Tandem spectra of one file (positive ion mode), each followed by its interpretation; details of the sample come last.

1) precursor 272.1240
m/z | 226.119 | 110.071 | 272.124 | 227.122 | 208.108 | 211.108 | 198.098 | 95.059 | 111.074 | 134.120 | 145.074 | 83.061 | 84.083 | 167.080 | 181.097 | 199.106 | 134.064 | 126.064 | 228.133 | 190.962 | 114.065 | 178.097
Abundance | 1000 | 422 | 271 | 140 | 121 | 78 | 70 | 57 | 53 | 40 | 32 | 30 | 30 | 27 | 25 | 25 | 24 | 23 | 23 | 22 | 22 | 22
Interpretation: Likely formula C11H17N3O5 ([M+H]+, ion C11H18N3O5+). Class: Carboxylic acids and derivatives. Retention 15 s.
Peaks: 95.059 C5H7N2+; 110.071 C5H8N3+; 208.108 C10H14N3O2+ (CH2O2 + H2O lost); 211.108 C10H15N2O3+ (CH3NO2 lost); 226.119 C10H16N3O3+ (CH2O2 lost); 272.124 C11H18N3O5+ precursor
Structure candidates for C11H17N3O5 [M+H]+, most likely first: 0.12 NC(Cc1cn(C2CC(O)C(CO)O2)cn1)C(=O)O (in silico); 0.88 something else

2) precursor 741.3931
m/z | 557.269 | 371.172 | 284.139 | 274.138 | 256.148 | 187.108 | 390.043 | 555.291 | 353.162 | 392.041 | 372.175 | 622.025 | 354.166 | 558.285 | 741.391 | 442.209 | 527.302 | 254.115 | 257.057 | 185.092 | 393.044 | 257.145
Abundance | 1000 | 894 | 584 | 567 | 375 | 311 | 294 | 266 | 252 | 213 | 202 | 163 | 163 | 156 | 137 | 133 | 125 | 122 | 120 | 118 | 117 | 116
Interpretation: Likely formula C36H52N8O9 ([M+H]+, ion C36H53N8O9+). Class: Polypeptides. Retention 217 s.
Peaks: 185.092 C8H13N2O3+; 187.108 C8H15N2O3+; 254.115 C12H12N7+; 257.145 C7H21N4O6+; 274.138 C9H18N6O4+•; 284.139 C16H18N3O2+; 390.043 C13H8N7O8+; 527.302 C32H39N4O3+; 555.291 C28H39N6O6+; 557.269 C22H37N8O9+; 741.391 C36H53N8O9+ precursor

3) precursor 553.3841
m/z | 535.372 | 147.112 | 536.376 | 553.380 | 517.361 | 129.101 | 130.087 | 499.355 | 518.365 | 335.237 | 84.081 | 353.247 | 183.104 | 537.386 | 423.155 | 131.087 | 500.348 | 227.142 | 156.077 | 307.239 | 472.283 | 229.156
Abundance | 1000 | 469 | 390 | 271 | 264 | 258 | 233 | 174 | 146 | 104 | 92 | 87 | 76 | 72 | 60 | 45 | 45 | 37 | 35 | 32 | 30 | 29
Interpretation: Likely formula C30H52N2O7 ([M+H]+, ion C30H53N2O7+). Class: Steroids and steroid derivatives. Retention 227 s.
Peaks: 84.081 C5H10N+; 129.101 C6H13N2O+; 130.087 C6H12NO2+; 147.112 C6H15N2O2+; 517.361 C30H49N2O5+ (2 H2O lost); 535.372 C30H51N2O6+ (H2O lost); 553.380 C30H53N2O7+ precursor
Structure candidates for C30H52N2O7 [M+H]+, most likely first: 0.18 CC(CCC(=O)NC(CCCCN)C(=O)O)C1CCC2C3C(O)C(O)C4CC(O)CCC4(C)C3CC(O)C12C (in silico); 0.82 something else

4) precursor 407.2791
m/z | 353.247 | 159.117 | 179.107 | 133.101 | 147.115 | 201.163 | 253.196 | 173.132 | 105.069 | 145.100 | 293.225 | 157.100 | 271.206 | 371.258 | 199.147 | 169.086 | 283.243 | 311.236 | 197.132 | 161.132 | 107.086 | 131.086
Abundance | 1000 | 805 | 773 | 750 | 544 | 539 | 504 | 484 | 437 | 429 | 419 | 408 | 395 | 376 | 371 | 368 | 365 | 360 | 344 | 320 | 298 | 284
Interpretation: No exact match. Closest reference: 3a,4b,7a-trihydroxy-5b-cholanoic acid, CC(CCC(=O)O)C1CCC2C3C(O)CC4C(O)C(O)CCC4(C)C3CCC12C ([M+H-H2O]+ 391.2843), shifted by +15.9949 (+O). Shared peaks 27, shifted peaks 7. Ion formula C24H39O5+. Treat the relationship as a lead only. Retention 251 s.
Peaks: 105.069 C8H9+; 107.086 C8H11+; 131.086 C10H11+; 133.101 C10H13+; 145.100 C11H13+; 157.100 C12H13+; 159.117 C12H15+; 161.132 C12H17+; 173.132 C13H17+; 179.107 C11H15O2+; 197.132 C15H17+; 199.147 C15H19+; 201.163 C15H21+; 353.247 C24H33O2+ (3 H2O lost); 371.258 C24H35O3+ (2 H2O lost)

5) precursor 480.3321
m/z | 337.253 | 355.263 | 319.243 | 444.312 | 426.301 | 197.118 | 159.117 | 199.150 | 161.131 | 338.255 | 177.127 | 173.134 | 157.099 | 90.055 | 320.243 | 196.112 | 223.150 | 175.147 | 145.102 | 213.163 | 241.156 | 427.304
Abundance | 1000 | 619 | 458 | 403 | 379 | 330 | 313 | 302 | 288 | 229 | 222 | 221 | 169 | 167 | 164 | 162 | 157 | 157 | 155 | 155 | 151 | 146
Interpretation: Likely formula C27H45NO6 ([M+H]+, ion C27H46NO6+). Class: Steroids and steroid derivatives. Retention 277 s.
Peaks: 90.055 C3H8NO2+; 145.102 C11H13+; 159.117 C12H15+; 161.131 C12H17+; 175.147 C13H19+; 177.127 C12H17O+; 196.112 C14H14N+; 197.118 C11H17O3+; 213.163 C16H21+; 320.243 C16H34NO5+; 337.253 C24H33O+; 355.263 C24H35O2+; 444.312 C27H42NO4+ (2 H2O lost)

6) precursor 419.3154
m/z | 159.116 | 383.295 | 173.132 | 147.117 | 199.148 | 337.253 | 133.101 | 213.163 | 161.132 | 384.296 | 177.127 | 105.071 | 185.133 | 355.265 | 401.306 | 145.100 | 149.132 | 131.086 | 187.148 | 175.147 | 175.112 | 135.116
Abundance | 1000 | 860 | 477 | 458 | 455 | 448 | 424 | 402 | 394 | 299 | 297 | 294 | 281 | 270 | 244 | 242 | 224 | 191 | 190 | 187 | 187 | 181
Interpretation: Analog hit: Muricholic acid | CC(CCC(=O)O)C1CCC2C3C(O)C(O)C4CC(O)CCC4(C)C3CCC12C | [M+H-H2O]+ | delta +28.0313 | +C2H4. (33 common, 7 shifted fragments) Ion formula C26H43O4+. Treat the relationship as a lead only. Retention 367 s.
Peaks: 133.101 C10H13+; 135.116 C10H15+; 145.100 C11H13+; 147.117 C11H15+; 149.132 C11H17+; 159.116 C12H15+; 161.132 C12H17+; 173.132 C13H17+; 175.112 C12H15O+; 175.147 C13H19+; 177.127 C12H17O+; 185.133 C14H17+; 187.148 C14H19+; 199.148 C15H19+; 213.163 C16H21+; 337.253 C24H33O+ (C2H10O3 lost); 383.295 C26H39O2+ (2 H2O lost)

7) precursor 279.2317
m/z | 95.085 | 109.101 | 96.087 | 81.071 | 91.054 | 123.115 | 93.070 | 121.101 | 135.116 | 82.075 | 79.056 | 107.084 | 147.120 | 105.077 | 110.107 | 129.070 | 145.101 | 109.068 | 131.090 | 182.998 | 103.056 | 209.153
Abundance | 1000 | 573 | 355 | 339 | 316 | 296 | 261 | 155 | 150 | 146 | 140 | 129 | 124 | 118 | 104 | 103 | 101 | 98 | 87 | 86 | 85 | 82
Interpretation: The ion is C18H31O2+. Retention 389 s.
Peaks: 91.054 C7H7+; 93.070 C7H9+; 95.085 C7H11+; 109.101 C8H13+; 121.101 C9H13+; 129.070 C10H9+; 135.116 C10H15+; 145.101 C11H13+; 209.153 C13H21O2+ (C5H10 lost)

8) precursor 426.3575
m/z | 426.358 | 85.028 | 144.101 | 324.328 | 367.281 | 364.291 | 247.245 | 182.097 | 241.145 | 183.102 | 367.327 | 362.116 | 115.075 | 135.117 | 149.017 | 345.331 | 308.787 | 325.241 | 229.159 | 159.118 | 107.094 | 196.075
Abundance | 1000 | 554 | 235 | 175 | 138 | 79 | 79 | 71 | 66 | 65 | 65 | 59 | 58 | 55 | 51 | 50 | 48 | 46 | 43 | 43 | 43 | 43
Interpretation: The ion is C25H48NO4+. Class: Fatty Acyls. Retention 409 s.
Peaks: 85.028 C4H5O2+; 115.075 C6H11O2+; 135.117 C10H15+; 144.101 C7H14NO2+; 229.159 C16H21O+; 426.358 C25H48NO4+ precursor

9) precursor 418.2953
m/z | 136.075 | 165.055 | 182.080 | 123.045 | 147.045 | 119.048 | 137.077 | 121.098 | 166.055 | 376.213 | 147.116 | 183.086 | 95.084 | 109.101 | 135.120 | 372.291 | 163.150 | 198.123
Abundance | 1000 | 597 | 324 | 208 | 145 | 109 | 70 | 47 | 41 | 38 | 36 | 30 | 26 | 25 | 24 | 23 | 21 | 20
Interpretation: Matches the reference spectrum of FA 16:1 amide of tyrosine: C25H39NO4, ion [M+H]+. Belongs to N-acyl amide. Retention 422 s.
Peaks: 109.101 C8H13+; 123.045 C7H7O2+; 136.075 C8H10NO+; 165.055 C9H9O3+; 182.080 C9H12NO3+

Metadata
Organism: Mus musculus
MS platform: impact
Health: healthy
Extract: methanol-water (1:1)
Method: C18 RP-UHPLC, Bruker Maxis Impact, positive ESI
Material: caecum tissue
Dataset: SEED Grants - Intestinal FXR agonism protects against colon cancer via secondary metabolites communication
Tags: SEED Grants, Mouse, GNPS, Metabolomics
